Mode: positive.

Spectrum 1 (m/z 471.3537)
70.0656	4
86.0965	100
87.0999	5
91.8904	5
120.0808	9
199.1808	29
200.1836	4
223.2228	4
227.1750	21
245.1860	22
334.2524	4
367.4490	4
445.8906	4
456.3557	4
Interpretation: Fragments: 245.1860 C12H25N2O3+, 227.1750 C12H23N2O2+, 199.1808 C11H23N2O+, 86.0965 C5H12N+. C24H47N4O5+; most likely C24H46N4O5 as [M+H]+. No structure assigned. It comes off at 3.2 min.

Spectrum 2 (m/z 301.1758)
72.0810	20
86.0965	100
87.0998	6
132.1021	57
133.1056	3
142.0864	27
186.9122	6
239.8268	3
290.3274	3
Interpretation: C14H25N2O5+; most likely C14H24N2O5 as [M+H]+. No structure assigned. Likely class: Carboxylic acids and derivatives. It comes off at 3.4 min.
Possible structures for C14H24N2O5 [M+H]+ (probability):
  CC(=O)C(=O)NC(C(=O)NC(CC(C)C)C(=O)O)C(C)C (in silico), p=0.08
  CC(C)CC(NC(=O)C(CC(C)C)NC(=O)C=O)C(=O)O, p=0.04
  something else, p=0.88

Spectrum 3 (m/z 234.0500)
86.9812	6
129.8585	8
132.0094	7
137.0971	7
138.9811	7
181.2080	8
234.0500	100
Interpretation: Unassigned. It comes off at 3.5 min.

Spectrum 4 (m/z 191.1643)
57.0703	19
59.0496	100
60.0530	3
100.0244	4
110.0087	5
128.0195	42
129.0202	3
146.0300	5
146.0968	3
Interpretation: C10H23O3+; most likely C10H22O3 as [M+H]+. No structure assigned. Likely class: Organooxygen compounds. It comes off at 3.6 min.
Possible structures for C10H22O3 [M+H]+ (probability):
  1-(1-butoxypropan-2-yloxy)propan-2-ol, CCCCOCC(C)OCC(C)O, p=0.27
  2-(2-butoxypropoxy)propan-1-ol, CCCCOC(C)COC(C)CO, p=0.05
  3-(3-butoxypropoxy)propan-1-ol, CCCCOCCCOCCCO (in silico), p=0.03
  1-(2-butoxypropoxy)propan-2-ol, CCCCOC(C)COCC(C)O, p=0.03
  something else, p=0.62

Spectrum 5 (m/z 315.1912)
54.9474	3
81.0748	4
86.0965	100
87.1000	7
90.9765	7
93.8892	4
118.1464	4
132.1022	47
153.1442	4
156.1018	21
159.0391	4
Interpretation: C15H27N2O5+; most likely C15H26N2O5 as [M+H]+. No structure assigned. Likely class: Carboxylic acids and derivatives. It comes off at 3.6 min.

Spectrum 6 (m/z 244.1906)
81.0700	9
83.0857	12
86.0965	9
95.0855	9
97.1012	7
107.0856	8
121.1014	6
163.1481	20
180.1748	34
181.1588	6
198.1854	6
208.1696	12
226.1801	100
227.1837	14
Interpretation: C13H26NO3+; most likely C13H25NO3 as [M+H]+. No structure assigned. Likely class: Fatty Acyls. It comes off at 3.8 min.
Possible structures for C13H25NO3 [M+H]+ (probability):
  13-amino-13-oxotridecanoic acid, NC(=O)CCCCCCCCCCCC(=O)O (in silico), p=0.21
  something else, p=0.79

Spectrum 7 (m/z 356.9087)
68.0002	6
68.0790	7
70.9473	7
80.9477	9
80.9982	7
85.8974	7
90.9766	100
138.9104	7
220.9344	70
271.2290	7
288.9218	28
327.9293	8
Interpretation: Unknown. It comes off at 3.8 min.

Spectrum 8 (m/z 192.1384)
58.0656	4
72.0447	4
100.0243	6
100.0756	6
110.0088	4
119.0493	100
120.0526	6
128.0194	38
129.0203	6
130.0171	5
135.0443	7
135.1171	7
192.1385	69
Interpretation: Composition C12H18NO+; not identified further. Likely class: Benzene and substituted derivatives. It comes off at 4.0 min.

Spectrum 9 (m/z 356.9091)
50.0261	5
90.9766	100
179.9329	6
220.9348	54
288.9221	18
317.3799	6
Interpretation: Unknown. It comes off at 4.0 min.

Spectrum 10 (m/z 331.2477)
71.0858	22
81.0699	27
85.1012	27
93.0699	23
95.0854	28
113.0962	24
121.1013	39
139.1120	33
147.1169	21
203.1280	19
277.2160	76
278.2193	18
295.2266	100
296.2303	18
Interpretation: C18H35O5+; most likely C18H34O5 as [M+H]+. No structure assigned. It comes off at 4.1 min.

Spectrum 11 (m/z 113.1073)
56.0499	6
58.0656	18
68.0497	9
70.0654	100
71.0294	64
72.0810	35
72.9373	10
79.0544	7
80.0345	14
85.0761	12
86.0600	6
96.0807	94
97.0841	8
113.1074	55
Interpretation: Assigned ions: 96.0807 C6H10N+, 70.0654 C4H8N+. Composition C6H13N2+; not identified further. It comes off at 4.1 min.

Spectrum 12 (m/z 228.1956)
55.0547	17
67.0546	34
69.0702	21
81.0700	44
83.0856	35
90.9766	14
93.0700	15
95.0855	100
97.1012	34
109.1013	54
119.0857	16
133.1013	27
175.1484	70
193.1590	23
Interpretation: Composition C13H26NO2+; not identified further. Likely class: Fatty Acyls. It comes off at 4.1 min.

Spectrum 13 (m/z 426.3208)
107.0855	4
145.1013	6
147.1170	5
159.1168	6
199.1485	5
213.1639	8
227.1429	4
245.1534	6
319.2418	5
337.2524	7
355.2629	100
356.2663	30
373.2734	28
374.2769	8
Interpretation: [M+NH4]+ of cholic acid (C24H40O5); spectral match. CC(CCC(=O)O)C1CCC2C3C(O)CC4CC(O)CCC4(C)C3CC(O)C12C. It comes off at 4.3 min.

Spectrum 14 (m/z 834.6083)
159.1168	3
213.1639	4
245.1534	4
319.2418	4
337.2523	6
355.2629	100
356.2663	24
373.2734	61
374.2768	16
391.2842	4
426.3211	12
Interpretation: Composition C48H84NO10+; not identified further. It comes off at 4.3 min.

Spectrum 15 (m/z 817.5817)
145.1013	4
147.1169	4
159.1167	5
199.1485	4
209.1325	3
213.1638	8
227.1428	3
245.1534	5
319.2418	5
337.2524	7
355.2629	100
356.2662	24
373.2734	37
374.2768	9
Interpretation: Composition C48H81O10+; not identified further. Likely class: Steroids and steroid derivatives. It comes off at 4.3 min.
Possible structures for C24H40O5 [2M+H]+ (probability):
  cholic acid, CC(CCC(=O)O)C1CCC2C3C(O)CC4CC(O)CCC4(C)C3CC(O)C12C, p=0.30
  something else, p=0.70

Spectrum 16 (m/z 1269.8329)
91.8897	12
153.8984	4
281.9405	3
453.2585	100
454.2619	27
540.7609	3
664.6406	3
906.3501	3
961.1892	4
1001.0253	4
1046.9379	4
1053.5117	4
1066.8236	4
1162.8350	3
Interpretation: Unassigned. It comes off at 4.3 min.

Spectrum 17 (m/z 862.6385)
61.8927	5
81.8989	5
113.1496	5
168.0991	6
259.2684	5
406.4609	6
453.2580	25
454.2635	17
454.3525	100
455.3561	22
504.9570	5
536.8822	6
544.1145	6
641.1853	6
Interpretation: Unassigned. It comes off at 4.3 min.

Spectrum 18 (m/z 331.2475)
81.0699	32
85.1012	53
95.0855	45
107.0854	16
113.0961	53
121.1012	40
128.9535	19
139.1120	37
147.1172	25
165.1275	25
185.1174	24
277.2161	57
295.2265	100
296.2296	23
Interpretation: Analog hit: FA 18:1;O2 | [M+H]+ | delta +15.9949 | +O. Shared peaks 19, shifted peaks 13. So [M+H]+ of C18H34O5. The formula is firmer than the structure. It comes off at 4.4 min.

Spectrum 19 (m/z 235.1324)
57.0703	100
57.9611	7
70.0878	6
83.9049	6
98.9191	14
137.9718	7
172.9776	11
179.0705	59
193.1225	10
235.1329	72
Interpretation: Main product ions: 179.0705 C10H11O3+, 57.0703 C4H9+. Composition C14H19O3+; not identified further. It comes off at 4.6 min.

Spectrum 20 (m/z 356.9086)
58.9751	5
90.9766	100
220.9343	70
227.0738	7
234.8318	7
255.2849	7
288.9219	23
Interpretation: Not annotated. It comes off at 4.8 min.

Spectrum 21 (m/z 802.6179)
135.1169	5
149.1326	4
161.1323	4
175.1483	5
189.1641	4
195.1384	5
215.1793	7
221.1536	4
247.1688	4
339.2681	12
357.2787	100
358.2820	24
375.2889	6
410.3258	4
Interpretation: Composition C48H84NO8+; not identified further. Another ion of the same compound would help confirm this. It comes off at 4.9 min.

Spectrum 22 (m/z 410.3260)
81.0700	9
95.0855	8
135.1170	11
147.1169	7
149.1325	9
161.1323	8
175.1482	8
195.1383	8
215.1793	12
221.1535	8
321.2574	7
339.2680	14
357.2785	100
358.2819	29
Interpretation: Fragments: 357.2785 C24H37O2+, 339.2680 C24H35O+, 215.1793 C16H23+, 135.1170 C10H15+. [M+NH4]+, C24H40O4, CC(CCC(=O)O)C1CCC2C3CCC4CC(O)CCC4(C)C3CC(O)C12C, Deoxycholic acid [level 2] Could also be ChenoDeoxyCholic acid (CC(CCC(=O)O)C1CCC2C3C(O)CC4CC(O)CCC4(C)C3CCC12C). It comes off at 4.9 min.

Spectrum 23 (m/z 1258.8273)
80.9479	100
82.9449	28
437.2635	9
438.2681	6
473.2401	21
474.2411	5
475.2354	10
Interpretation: Unassigned. It comes off at 4.9 min.

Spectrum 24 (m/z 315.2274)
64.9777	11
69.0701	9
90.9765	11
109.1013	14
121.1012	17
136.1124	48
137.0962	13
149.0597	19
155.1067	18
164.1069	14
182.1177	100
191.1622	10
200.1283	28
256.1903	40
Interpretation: Composition C16H31N2O4+; not identified further. It comes off at 5.1 min.

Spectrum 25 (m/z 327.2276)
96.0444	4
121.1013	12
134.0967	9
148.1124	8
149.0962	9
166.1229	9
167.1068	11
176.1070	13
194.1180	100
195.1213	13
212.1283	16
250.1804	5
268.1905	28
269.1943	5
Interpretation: C17H31N2O4+; most likely C17H27NO4 as [M+NH4]+. No structure assigned. It comes off at 5.2 min.

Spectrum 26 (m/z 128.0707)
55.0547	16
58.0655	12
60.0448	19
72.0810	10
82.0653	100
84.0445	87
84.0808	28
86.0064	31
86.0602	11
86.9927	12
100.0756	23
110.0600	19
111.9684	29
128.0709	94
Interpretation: Composition C6H10NO2+; not identified further. Likely class: Carboxylic acids and derivatives. It comes off at 5.5 min.
Possible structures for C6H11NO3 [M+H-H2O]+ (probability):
  Allysine, NC(CCCC=O)C(=O)O, p=0.07
  5-oxo-norleucine, CC(=O)CCC(N)C(=O)O, p=0.04
  4-amino-5-oxohexanoic acid, CC(=O)C(N)CCC(=O)O, p=0.04
  something else, p=0.85

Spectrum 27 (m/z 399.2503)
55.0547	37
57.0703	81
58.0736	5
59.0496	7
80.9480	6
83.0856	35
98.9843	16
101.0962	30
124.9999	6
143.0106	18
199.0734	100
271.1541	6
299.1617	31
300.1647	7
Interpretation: Best structure, with high confidence: Tri(butoxyethyl)phosphate, CCCCOCCOP(=O)(OCCOCCCC)OCCOCCCC (C18H39O7P, [M+H]+). Likely class: Organic phosphoric acids and derivatives. It comes off at 5.5 min.
Possible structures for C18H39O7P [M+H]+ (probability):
  Tri(butoxyethyl)phosphate, CCCCOCCOP(=O)(OCCOCCCC)OCCOCCCC, p=0.96
  something else, p=0.04

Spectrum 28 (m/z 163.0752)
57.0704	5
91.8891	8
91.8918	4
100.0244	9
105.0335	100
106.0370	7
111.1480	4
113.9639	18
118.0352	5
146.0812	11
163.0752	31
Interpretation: Composition C10H11O2+; not identified further. It comes off at 5.6 min.
Possible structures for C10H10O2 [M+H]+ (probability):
  Benzoylacetone, CC(=O)CC(=O)c1ccccc1, p=0.41
  Allyl benzoate, C=CCOC(=O)c1ccccc1, p=0.10
  something else, p=0.49

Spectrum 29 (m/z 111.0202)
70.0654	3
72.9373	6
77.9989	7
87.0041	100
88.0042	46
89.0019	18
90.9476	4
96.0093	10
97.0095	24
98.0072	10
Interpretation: No annotation. It comes off at 5.6 min.

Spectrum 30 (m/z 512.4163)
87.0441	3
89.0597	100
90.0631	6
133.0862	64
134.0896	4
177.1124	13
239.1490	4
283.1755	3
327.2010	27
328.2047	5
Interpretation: C26H58NO8+; most likely C26H54O8 as [M+NH4]+. No structure assigned. Likely class: Organooxygen compounds. It comes off at 5.9 min.
Possible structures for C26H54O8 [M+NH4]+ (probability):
  Dodecylheptaglycol, CCCCCCCCCCCCOCCOCCOCCOCCOCCOCCOCCO, p=0.30
  CCCCCCCCCCC(C)OCCOCCOCCOCCOCCOCCOCCO (in silico), p=0.05
  something else, p=0.65

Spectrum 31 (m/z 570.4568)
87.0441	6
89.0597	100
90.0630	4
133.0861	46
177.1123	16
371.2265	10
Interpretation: C29H64NO9+; most likely C29H60O9 as [M+NH4]+. No structure assigned. It comes off at 6.2 min.
Possible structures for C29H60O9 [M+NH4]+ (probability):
  CCCCCCCCCCCC(C)OCCOCCOCCOCCOCCOCCOCCOCCO, p=0.26
  CCCCCCCCCCCCCOCCOCCOCCOCCOCCOCCOCCOCCO, p=0.14
  CCCCCCCCCCC(CC)OCCOCCOCCOCCOCCOCCOCCOCCO (in silico), p=0.04
  CCCCCCC(CCCCCC)OCCOCCOCCOCCOCCOCCOCCOCCO (in silico), p=0.03
  something else, p=0.53

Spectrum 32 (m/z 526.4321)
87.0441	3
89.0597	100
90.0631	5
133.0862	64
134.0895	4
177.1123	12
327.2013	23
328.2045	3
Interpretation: C27H60NO8+; most likely C27H56O8 as [M+NH4]+. No structure assigned. Likely class: Organooxygen compounds. It comes off at 6.2 min.
Possible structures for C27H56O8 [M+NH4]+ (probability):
  CCCCCCCCCCCCCOCCOCCOCCOCCOCCOCCOCCO, p=0.19
  CCCCCCCCCCCC(C)OCCOCCOCCOCCOCCOCCOCCO (in silico), p=0.10
  something else, p=0.71

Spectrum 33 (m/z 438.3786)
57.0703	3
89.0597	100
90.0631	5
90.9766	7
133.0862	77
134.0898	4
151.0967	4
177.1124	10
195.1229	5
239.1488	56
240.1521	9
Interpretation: Fragments: 239.1488 C10H23O6+, 195.1229 C8H19O5+. C23H52NO6+; most likely C23H48O6 as [M+NH4]+. No structure assigned. It comes off at 6.2 min.
Possible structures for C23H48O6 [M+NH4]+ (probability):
  2-[2-[2-[2-(2-tridecoxyethoxy)ethoxy]ethoxy]ethoxy]ethanol, CCCCCCCCCCCCCOCCOCCOCCOCCOCCO, p=0.13
  CCCCCCCCCCCC(C)OCCOCCOCCOCCOCCO (in silico), p=0.08
  CCCCCCCC(CCCCC)OCCOCCOCCOCCOCCO, p=0.03
  something else, p=0.76

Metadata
Sample origin: Clostridium sporogenes
Mass spectrometer: Q Exactive
Preparation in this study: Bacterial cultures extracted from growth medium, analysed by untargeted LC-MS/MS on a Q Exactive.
Time: 0 h
Material: bacterial culture
Strain: G000007625 | Clostridium sporogenes ATCC 15579
Treatment: bile acids added
Title: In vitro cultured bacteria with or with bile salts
